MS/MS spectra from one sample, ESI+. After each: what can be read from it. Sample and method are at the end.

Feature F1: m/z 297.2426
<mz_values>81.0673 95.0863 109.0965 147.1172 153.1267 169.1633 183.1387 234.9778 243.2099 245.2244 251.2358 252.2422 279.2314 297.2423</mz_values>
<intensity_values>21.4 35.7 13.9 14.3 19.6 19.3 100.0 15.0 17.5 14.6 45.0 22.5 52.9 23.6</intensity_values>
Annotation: The ion is C18H33O3+. Confidence 1.00. Observed at 495 s.
Peaks: 297.2423: C18H33O3+ precursor; 279.2314: C18H31O2+ loss of H2O; 251.2358: C17H31O+ loss of CH2O2; 243.2099: C18H27+ loss of 3 H2O; 183.1387: C11H19O2+ loss of C7H14O; 153.1267: C10H17O+ loss of C8H16O2; 147.1172: C11H15+ loss of C7H18O3; 95.0863: C7H11+

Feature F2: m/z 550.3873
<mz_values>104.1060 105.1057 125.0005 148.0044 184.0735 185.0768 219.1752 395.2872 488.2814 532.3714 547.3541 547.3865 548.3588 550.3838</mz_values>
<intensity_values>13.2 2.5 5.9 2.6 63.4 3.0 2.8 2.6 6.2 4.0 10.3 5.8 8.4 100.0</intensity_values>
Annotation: [M+H]+ of LPC 20:1, C28H56NO7P (rule-based lipid annotation). Observed at 510 s.
Peaks: 550.3838: C28H57NO7P+ precursor; 219.1752: C15H23O+; 184.0735: C5H15NO4P+; 125.0005: C2H6O4P+; 104.1060: C5H14NO+

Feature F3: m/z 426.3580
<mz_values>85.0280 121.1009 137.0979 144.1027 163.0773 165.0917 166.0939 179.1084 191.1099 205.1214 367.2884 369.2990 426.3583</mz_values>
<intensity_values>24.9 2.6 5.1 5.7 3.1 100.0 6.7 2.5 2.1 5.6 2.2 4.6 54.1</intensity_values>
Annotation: The ion is C25H48NO4+. Class: Fatty Acyls. Confidence 0.97. Observed at 525 s.
Peaks: 426.3583: C25H48NO4+ precursor; 369.2990: C22H41O4+ loss of C3H7N; 205.1214: C13H17O2+; 165.0917: C10H13O2+; 144.1027: C7H14NO2+; 85.0280: C4H5O2+

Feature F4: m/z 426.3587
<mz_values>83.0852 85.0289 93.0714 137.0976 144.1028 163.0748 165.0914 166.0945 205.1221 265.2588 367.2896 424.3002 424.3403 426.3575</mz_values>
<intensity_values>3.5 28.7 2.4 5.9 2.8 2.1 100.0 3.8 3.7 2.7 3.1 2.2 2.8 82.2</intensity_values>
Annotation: The ion is C25H48NO4+. Class: Fatty Acyls. Confidence 0.97. Observed at 520 s.
Peaks: 426.3575: C25H48NO4+ precursor; 165.0914: C10H13O2+; 85.0289: C4H5O2+

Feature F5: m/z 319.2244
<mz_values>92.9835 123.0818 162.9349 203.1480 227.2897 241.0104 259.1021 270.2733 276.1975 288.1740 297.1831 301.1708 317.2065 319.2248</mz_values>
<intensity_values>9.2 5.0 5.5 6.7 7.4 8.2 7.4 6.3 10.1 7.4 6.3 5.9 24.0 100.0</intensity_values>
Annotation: Unknown. Observed at 492 s.

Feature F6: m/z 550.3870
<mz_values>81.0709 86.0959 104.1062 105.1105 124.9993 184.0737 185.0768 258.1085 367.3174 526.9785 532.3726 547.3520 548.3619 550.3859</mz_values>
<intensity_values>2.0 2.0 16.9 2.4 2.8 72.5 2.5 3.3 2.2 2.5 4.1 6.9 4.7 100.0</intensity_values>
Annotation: [M+H]+ of LPC 20:1, C28H56NO7P (rule-based lipid annotation). Observed at 511 s.
Peaks: 550.3859: C28H57NO7P+ precursor; 184.0737: C5H15NO4P+; 104.1062: C5H14NO+

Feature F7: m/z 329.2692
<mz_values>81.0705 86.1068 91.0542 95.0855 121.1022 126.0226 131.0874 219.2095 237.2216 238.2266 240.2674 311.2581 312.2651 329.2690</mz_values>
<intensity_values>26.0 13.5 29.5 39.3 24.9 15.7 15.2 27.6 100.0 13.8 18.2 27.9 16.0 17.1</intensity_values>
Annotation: The ion is C19H37O4+. Confidence 0.99. Observed at 514 s.
Peaks: 329.2690: C19H37O4+ precursor; 311.2581: C19H35O3+ loss of H2O; 237.2216: C16H29O+ loss of C3H8O3; 219.2095: C16H27+ loss of C3H10O4; 121.1022: C9H13+; 95.0855: C7H11+; 91.0542: C7H7+; 81.0705: C6H9+

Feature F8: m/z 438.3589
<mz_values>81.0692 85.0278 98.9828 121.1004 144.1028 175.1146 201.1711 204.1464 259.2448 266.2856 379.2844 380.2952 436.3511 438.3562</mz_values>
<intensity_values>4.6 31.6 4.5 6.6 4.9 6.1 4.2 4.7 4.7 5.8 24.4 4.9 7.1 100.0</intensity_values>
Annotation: acylcarnitine; CAR 19:2; C26H47NO4; [M+H]+. Double-bond position and branching are not determined. Observed at 496 s.
Peaks: 438.3562: C26H48NO4+ precursor; 379.2844: C23H39O4+ loss of C3H9N; 266.2856: C18H36N+ loss of C8H12O4; 144.1028: C7H14NO2+; 121.1004: C9H13+; 85.0278: C4H5O2+; 81.0692: C6H9+

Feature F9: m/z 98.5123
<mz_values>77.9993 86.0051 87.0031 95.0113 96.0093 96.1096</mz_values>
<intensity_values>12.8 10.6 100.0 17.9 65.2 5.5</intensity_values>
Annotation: No annotation. Observed at 506 s.

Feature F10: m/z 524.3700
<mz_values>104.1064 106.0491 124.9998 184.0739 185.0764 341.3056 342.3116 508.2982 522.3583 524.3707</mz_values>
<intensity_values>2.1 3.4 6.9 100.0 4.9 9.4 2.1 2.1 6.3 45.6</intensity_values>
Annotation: Level 3: LPC 18:0 | C26H54NO7P | [M+H]+. Observed at 493 s.
Peaks: 524.3707: C26H55NO7P+ precursor; 341.3056: C21H41O3+ loss of C5H14NO4P; 184.0739: C5H15NO4P+; 124.9998: C2H6O4P+

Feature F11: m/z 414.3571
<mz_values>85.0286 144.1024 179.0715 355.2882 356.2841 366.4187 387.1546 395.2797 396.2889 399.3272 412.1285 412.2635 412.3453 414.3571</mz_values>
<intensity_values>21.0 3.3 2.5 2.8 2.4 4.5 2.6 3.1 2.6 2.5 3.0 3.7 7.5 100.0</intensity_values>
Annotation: Lipid: CAR 17:0 (C24H47NO4, [M+H]+). Observed at 506 s.
Peaks: 414.3571: C24H48NO4+ precursor; 144.1024: C7H14NO2+; 85.0286: C4H5O2+

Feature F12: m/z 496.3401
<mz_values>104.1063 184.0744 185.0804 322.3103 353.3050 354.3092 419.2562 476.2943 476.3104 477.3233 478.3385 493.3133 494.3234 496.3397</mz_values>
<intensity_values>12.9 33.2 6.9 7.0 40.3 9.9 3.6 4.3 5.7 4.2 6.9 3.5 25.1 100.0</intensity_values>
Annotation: [M+H]+ of LPC 16:0, C24H50NO7P (rule-based lipid annotation). Observed at 488 s.
Peaks: 496.3397: C24H51NO7P+ precursor; 419.2562: C21H40O6P+ loss of C3H11NO; 353.3050: C22H41O3+ loss of C2H10NO4P; 322.3103: C21H40NO+ loss of C3H11O6P; 184.0744: C5H15NO4P+; 104.1063: C5H14NO+

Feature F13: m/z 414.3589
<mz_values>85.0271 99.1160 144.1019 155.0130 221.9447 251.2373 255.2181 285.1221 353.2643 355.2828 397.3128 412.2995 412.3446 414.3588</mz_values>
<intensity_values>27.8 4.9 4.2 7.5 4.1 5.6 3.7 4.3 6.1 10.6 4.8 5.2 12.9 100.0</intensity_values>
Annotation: acylcarnitine; CAR 17:0; C24H47NO4; [M+H]+. Observed at 495 s.
Peaks: 414.3588: C24H48NO4+ precursor; 355.2828: C21H39O4+ loss of C3H9N; 251.2373: C17H31O+ loss of C7H17NO3; 144.1019: C7H14NO2+; 99.1160: C7H15+

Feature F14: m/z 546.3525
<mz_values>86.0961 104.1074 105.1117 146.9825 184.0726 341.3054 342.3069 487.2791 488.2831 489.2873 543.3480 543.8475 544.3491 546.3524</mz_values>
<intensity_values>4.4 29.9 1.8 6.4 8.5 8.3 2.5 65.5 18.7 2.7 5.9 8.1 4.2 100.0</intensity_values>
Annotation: C26H54NO7P, [M+Na]+: LPC 18:0 or an isomer (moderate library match). The spectrum gives chain length, not branching or attachment site. Belongs to lysophosphatidylcholine. Observed at 501 s.
Peaks: 546.3524: C26H54NNaO7P+ precursor; 487.2791: C23H45NaO7P+ loss of C3H9N; 341.3054: C21H41O3+; 146.9825: C2H5NaO4P+; 104.1074: C5H14NO+; 86.0961: C5H12N+

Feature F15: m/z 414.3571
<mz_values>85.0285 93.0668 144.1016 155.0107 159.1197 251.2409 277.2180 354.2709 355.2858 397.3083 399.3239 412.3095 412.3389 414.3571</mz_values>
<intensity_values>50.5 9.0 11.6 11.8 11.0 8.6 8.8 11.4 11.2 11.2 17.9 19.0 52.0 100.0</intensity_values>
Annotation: [M+H]+ of CAR 17:0, C24H47NO4 (rule-based lipid annotation). The spectrum gives chain length, not branching or attachment site. Observed at 493 s.
Peaks: 414.3571: C24H48NO4+ precursor; 355.2858: C21H39O4+ loss of C3H9N; 144.1016: C7H14NO2+; 85.0285: C4H5O2+

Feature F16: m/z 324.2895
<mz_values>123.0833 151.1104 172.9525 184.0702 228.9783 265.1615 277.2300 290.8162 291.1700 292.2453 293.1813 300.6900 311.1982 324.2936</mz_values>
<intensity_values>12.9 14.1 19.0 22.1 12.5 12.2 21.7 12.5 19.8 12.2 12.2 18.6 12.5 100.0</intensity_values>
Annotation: No confident match or formula. Observed at 505 s.

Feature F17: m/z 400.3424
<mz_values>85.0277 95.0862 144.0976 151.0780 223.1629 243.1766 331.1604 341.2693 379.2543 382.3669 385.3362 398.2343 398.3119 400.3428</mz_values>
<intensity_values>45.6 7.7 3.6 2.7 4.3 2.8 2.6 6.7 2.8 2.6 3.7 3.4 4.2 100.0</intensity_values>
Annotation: The ion is C23H46NO4+. Class: Fatty Acyls. Confidence 1.00. Observed at 508 s.
Peaks: 400.3428: C23H46NO4+ precursor; 341.2693: C20H37O4+ loss of C3H9N; 95.0862: C7H11+; 85.0277: C4H5O2+

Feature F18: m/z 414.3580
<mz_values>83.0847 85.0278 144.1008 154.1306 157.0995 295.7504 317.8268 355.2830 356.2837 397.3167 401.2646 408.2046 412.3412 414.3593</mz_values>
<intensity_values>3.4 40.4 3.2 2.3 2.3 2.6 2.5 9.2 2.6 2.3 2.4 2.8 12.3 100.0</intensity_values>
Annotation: Lipid: CAR 17:0 (C24H47NO4, [M+H]+). Branching and the place of the chain on the backbone are not determined. Observed at 503 s.
Peaks: 414.3593: C24H48NO4+ precursor; 355.2830: C21H39O4+ loss of C3H9N; 85.0278: C4H5O2+; 83.0847: C6H11+

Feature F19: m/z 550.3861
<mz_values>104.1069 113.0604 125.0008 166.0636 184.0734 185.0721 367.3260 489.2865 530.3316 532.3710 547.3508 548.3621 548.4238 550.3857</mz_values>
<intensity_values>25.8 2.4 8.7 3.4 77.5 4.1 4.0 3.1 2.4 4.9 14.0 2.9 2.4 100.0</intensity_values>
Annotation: [M+H]+ of LPC 20:1, C28H56NO7P (rule-based lipid annotation). Observed at 511 s.
Peaks: 550.3857: C28H57NO7P+ precursor; 184.0734: C5H15NO4P+; 166.0636: C5H13NO3P+; 125.0008: C2H6O4P+; 104.1069: C5H14NO+

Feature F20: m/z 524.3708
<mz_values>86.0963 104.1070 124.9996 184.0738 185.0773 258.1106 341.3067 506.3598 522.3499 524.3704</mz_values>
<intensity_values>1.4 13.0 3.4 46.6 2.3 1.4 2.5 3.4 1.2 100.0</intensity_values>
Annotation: [M+H]+ of LPC 18:0, C26H54NO7P (rule-based lipid annotation). Branching and the place of the chain on the backbone are not determined. Observed at 498 s.
Peaks: 524.3704: C26H55NO7P+ precursor; 506.3598: C26H53NO6P+ loss of H2O; 341.3067: C21H41O3+ loss of C5H14NO4P; 184.0738: C5H15NO4P+; 124.9996: C2H6O4P+; 104.1070: C5H14NO+

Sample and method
Organism or sample type: Mus musculus
Mass spectrometer: maXis
Preparation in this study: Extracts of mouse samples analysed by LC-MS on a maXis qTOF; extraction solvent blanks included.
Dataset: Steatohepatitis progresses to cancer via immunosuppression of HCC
Keywords: HCC, NAFLD, NASH
Repository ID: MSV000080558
